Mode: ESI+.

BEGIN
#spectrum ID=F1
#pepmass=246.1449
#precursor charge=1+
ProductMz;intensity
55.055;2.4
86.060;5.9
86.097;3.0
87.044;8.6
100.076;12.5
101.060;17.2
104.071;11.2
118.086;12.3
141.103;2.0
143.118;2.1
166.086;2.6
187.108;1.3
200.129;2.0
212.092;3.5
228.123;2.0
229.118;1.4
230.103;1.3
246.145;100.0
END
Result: Ion C10H20N3O4+, likely [M+H]+ of C10H19N3O4; structure open. Eluted at 0.6 min.
Chance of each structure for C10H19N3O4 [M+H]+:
0.06 Asparaginyl-Isoleucine, CCC(C)C(NC(=O)C(N)CC(N)=O)C(=O)O
0.05 Asn-Leu, CC(C)CC(NC(=O)C(N)CC(N)=O)C(=O)O
0.89 something else
Fragment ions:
55.055 C4H7+
86.060 C4H8NO+
86.097 C5H12N+
87.044 C4H7O2+
100.076 C5H10NO+
101.060 C5H9O2+
104.071 C4H10NO2+
118.086 C5H12NO2+
141.103 C7H13N2O+
143.118 C7H15N2O+
166.086 C9H12NO2+ (CH8N2O2 lost)
187.108 C8H15N2O3+ (C2H5NO lost)
229.118 C10H17N2O4+ (NH3 lost)
246.145 C10H20N3O4+ precursor

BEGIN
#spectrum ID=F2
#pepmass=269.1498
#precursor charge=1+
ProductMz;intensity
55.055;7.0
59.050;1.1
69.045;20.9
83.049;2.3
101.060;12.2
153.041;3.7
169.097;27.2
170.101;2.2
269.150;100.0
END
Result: Tentative composition C13H21N2O4+. Eluted at 0.6 min.
Chance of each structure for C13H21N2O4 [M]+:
0.17 O=C(O)CCCCn1cc[n+](CCCCC(=O)O)c1 (in silico)
0.83 something else
Fragment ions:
55.055 C4H7+
59.050 C3H7O+
69.045 C3H5N2+
83.049 C5H7O+
101.060 C5H9O2+
169.097 C8H13N2O2+
269.150 C13H21N2O4+ precursor

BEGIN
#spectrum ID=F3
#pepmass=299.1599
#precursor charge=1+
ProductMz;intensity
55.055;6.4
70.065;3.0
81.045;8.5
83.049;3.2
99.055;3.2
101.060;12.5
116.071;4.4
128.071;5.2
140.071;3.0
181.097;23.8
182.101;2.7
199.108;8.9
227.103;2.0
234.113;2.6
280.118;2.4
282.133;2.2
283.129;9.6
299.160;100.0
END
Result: Tentative composition C14H23N2O5+. Another ion of the same compound would help confirm this. Eluted at 0.5 min.
Fragment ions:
55.055 C4H7+
70.065 C4H8N+
81.045 C4H5N2+
83.049 C5H7O+
99.055 C4H7N2O+
101.060 C5H9O2+
116.071 C5H10NO2+
128.071 C6H10NO2+
140.071 C7H10NO2+
181.097 C9H13N2O2+
199.108 C9H15N2O3+
227.103 C10H15N2O4+ (C4H8O lost)
234.113 C13H16NO3+ (CH7NO2 lost)
282.133 C14H20NO5+ (NH3 lost)
283.129 C13H19N2O5+ (CH4 lost)
299.160 C14H23N2O5+ precursor

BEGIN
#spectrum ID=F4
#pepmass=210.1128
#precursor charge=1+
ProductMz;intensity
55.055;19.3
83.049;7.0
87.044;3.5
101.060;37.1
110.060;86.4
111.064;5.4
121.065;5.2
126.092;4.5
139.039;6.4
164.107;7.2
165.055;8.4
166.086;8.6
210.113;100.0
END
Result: The ion is C11H16NO3+. Eluted at 0.5 min.
Chance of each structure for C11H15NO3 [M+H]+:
0.06 5-(4-methyl-2-oxo-1-pyridinyl)pentanoic acid, Cc1ccn(CCCCC(=O)O)c(=O)c1
0.04 5-(3-methyl-2-oxo-1-pyridinyl)pentanoic acid, Cc1cccn(CCCCC(=O)O)c1=O
0.90 something else
Fragment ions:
55.055 C4H7+
83.049 C5H7O+
87.044 C4H7O2+
101.060 C5H9O2+
110.060 C6H8NO+
121.065 C8H9O+ (C3H7NO2 lost)
126.092 C7H12NO+ (C4H4O2 lost)
139.039 C7H7O3+ (C4H9N lost)
164.107 C10H14NO+ (CH2O2 lost)
165.055 C9H9O3+ (C2H7N lost)
166.086 C9H12NO2+ (C2H4O lost)
210.113 C11H16NO3+ precursor

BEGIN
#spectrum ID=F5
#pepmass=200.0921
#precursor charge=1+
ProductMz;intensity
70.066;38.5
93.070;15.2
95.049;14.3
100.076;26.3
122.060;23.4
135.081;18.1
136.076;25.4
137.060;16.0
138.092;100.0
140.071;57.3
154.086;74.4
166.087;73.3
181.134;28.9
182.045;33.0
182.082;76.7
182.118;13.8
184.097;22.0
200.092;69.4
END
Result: Ion C9H14NO4+, likely [M+H]+ of C9H13NO4; structure open. Eluted at 0.6 min.
Chance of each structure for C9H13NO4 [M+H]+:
0.05 2-amino-4-cyclobutylidenepentanedioic acid, NC(CC(C(=O)O)=C1CCC1)C(=O)O
0.05 C#CCCCC(=O)NC(CO)C(=O)O (in silico)
0.90 something else
Fragment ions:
70.066 C4H8N+
93.070 C7H9+
95.049 C6H7O+
100.076 C5H10NO+
122.060 C7H8NO+ (C2H6O3 lost)
136.076 C8H10NO+ (CH2O2 + H2O lost)
137.060 C8H9O2+ (CH5NO2 lost)
138.092 C8H12NO+ (CH2O3 lost)
140.071 C7H10NO2+ (C2H4O2 lost)
154.086 C8H12NO2+ (CH2O2 lost)
182.082 C9H12NO3+ (H2O lost)
200.092 C9H14NO4+ precursor

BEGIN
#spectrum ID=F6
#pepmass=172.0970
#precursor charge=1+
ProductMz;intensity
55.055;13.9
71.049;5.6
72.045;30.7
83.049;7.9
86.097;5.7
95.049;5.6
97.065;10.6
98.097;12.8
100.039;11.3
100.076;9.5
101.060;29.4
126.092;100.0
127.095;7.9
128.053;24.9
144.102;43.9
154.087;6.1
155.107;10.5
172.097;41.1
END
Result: The ion is C8H14NO3+. Eluted at 0.6 min.
Fragment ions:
55.055 C4H7+
71.049 C4H7O+
72.045 C3H6NO+
83.049 C5H7O+ (C3H7NO2 lost)
86.097 C5H12N+ (C3H2O3 lost)
95.049 C6H7O+ (C2H7NO2 lost)
97.065 C6H9O+ (C2H5NO2 lost)
98.097 C6H12N+ (C2H2O3 lost)
100.039 C4H6NO2+ (C4H8O lost)
100.076 C5H10NO+ (C3H4O2 lost)
101.060 C5H9O2+ (C3H5NO lost)
126.092 C7H12NO+ (CH2O2 lost)
144.102 C7H14NO2+ (CO lost)
154.087 C8H12NO2+ (H2O lost)
172.097 C8H14NO3+ precursor

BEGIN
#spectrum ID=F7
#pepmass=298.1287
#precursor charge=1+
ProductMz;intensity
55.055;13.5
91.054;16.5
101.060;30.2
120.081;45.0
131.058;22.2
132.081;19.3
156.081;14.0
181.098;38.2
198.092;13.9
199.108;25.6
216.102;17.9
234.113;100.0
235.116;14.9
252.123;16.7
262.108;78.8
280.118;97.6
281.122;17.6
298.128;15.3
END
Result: Ion C14H20NO6+, likely [M+H]+ of C14H19NO6; structure open. Eluted at 0.6 min.
Chance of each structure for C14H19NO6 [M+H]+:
0.24 O=C(O)C(Cc1ccccc1)NCC1(O)OCC(O)C1O
0.19 O=C(O)C(Cc1ccccc1)NCC(=O)C(O)C(O)CO
0.57 something else
Fragment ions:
55.055 C4H7+
91.054 C7H7+
101.060 C5H9O2+
120.081 C8H10N+
132.081 C9H10N+
156.081 C11H10N+
198.092 C13H12NO+
216.102 C13H14NO2+ (CH6O4 lost)
234.113 C13H16NO3+ (CH2O2 + H2O lost)
252.123 C13H18NO4+ (CH2O2 lost)
262.108 C14H16NO4+ (2 H2O lost)
280.118 C14H18NO5+ (H2O lost)
298.128 C14H20NO6+ precursor

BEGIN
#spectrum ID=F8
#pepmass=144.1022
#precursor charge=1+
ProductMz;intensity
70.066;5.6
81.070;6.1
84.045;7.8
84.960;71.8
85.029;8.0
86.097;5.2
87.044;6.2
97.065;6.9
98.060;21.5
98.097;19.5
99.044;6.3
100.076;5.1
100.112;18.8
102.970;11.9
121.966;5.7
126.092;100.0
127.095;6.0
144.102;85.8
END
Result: The ion is C7H14NO2+. Possibly an in-source product of F6. Eluted at 0.6 min.
Fragment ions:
70.066 C4H8N+ (C3H6O2 lost)
81.070 C6H9+ (CH5NO2 lost)
84.045 C4H6NO+ (C3H8O lost)
85.029 C4H5O2+ (C3H9N lost)
86.097 C5H12N+ (C2H2O2 lost)
87.044 C4H7O2+ (C3H7N lost)
97.065 C6H9O+ (CH5NO lost)
98.060 C5H8NO+ (C2H6O lost)
98.097 C6H12N+ (CH2O2 lost)
99.044 C5H7O2+ (C2H7N lost)
100.076 C5H10NO+ (C2H4O lost)
100.112 C6H14N+ (CO2 lost)
126.092 C7H12NO+ (H2O lost)
144.102 C7H14NO2+ precursor

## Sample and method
Source: Homo sapiens
MS platform: Q Exactive
Study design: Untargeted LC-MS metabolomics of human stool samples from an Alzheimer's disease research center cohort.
Material: stool
Dataset: U19 Stanford ADRC Samples
